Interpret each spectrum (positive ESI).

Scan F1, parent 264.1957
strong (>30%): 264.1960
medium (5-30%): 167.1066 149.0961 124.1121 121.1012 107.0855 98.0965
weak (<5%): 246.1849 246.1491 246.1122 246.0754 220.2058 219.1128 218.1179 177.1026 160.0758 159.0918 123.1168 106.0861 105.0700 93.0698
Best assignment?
Composition C16H26NO2+; not identified further. It comes off at 4.0 min.

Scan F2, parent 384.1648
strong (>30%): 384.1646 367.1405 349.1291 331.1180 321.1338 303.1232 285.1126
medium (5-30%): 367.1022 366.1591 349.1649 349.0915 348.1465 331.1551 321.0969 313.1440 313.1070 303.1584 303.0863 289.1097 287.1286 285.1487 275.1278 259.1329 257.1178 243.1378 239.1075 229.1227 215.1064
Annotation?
Main product ions: 349.1291 C18H21O7+, 331.1180 C18H19O6+, 303.1232 C17H19O5+. Likely formula C18H22O8 ([M+NH4]+, ion C18H26NO8+). It comes off at 4.0 min.

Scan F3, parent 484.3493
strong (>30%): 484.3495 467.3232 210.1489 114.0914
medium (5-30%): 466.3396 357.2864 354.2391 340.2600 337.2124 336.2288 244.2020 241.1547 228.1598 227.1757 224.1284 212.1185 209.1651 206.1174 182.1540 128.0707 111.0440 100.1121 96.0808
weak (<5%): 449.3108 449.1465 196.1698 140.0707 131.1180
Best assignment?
Fragments: 467.3232 C24H43N4O5+, 354.2391 C18H32N3O4+, 337.2124 C18H29N2O4+, 241.1547 C12H21N2O3+, 210.1489 C12H20NO2+, 114.0914 C6H12NO+. Likely formula C24H45N5O5 ([M+H]+, ion C24H46N5O5+). It comes off at 4.0 min.

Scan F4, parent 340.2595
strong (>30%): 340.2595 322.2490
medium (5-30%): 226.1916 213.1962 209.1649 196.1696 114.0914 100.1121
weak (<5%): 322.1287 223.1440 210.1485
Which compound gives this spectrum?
Fragment formulas: 322.2490 C18H32N3O2+, 213.1962 C12H25N2O+, 100.1121 C6H14N+. Likely formula C18H33N3O3 ([M+H]+, ion C18H34N3O3+). It comes off at 4.0 min.
Chance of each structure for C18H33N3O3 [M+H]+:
- O=C1CCCCCNC(=O)CCCCC(=O)NCCCCCCN1 (in silico), p=17%
- O=C1CCCCCNC(=O)CCCCCNC(=O)CCCCCN1, p=12%
- something else, p=71%

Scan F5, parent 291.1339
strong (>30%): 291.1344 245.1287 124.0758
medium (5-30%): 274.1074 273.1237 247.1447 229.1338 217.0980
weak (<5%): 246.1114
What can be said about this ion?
Composition C15H19N2O4+; not identified further. It comes off at 4.1 min.

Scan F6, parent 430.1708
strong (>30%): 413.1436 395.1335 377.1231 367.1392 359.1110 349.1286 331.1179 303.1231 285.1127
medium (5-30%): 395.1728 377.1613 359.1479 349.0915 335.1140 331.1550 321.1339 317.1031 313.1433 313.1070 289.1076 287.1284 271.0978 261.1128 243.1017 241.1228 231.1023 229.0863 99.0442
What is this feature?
Assigned ions: 395.1335 C19H23O9+, 377.1231 C19H21O8+. Likely formula C19H24O10 ([M+NH4]+, ion C19H28NO10+). It comes off at 4.1 min.

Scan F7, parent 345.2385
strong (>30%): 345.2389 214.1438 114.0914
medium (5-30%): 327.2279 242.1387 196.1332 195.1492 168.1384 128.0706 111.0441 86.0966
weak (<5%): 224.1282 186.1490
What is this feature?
Main product ions: 214.1438 C11H20NO3+, 196.1332 C11H18NO2+, 114.0914 C6H12NO+, 86.0966 C5H12N+. Likely formula C17H32N2O5 ([M+H]+, ion C17H33N2O5+). It comes off at 4.1 min.

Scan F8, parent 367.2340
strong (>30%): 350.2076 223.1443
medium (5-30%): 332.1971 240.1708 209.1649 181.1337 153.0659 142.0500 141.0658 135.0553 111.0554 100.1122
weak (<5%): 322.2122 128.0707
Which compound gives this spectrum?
Fragments: 350.2076 C18H28N3O4+, 332.1971 C18H26N3O3+, 240.1708 C12H22N3O2+, 223.1443 C12H19N2O2+, 209.1649 C12H21N2O+, 153.0659 C7H9N2O2+. Likely formula C18H30N4O4 ([M+H]+, ion C18H31N4O4+). It comes off at 4.1 min.

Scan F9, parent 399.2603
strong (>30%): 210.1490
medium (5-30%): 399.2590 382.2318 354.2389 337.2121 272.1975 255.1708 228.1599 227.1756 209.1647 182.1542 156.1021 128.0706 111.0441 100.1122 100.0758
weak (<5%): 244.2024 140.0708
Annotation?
Peaks explained: 354.2389 C18H32N3O4+, 337.2121 C18H29N2O4+, 210.1490 C12H20NO2+, 182.1542 C11H20NO+. Likely formula C19H34N4O5 ([M+H]+, ion C19H35N4O5+). Class: Carboxylic acids and derivatives. It comes off at 4.1 min.

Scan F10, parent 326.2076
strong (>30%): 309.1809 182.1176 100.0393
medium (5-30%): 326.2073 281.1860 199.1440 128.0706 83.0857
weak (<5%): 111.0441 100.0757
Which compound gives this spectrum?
Fragments: 309.1809 C16H25N2O4+, 182.1176 C10H16NO2+. Composition C16H28N3O4+; not identified further. Class: Carboxylic acids and derivatives. It comes off at 4.1 min.

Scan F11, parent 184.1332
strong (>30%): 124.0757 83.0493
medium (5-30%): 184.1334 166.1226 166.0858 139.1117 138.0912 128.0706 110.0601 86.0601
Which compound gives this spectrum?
Assigned ions: 139.1117 C9H15O+, 138.0912 C8H12NO+, 128.0706 C6H10NO2+, 124.0757 C7H10NO+, 110.0601 C6H8NO+, 83.0493 C5H7O+. Composition C10H18NO2+; not identified further. It comes off at 4.1 min.

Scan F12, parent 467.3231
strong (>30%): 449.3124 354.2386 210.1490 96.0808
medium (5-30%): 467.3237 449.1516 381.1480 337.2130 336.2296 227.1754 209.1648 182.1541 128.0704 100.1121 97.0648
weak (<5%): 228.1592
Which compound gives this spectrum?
Peaks explained: 449.3124 C24H41N4O4+, 354.2386 C18H32N3O4+, 210.1490 C12H20NO2+. Likely formula C24H42N4O5 ([M+H]+, ion C24H43N4O5+). It comes off at 4.1 min.

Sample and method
Source given for the study: environmental samples
Acquired on: Q Exactive
Setting: coral reef
Material: reef water dissolved organic matter
Data set: Moorea2021 Diel PearlJam Recharge
Keywords: Coral reefs, DOM
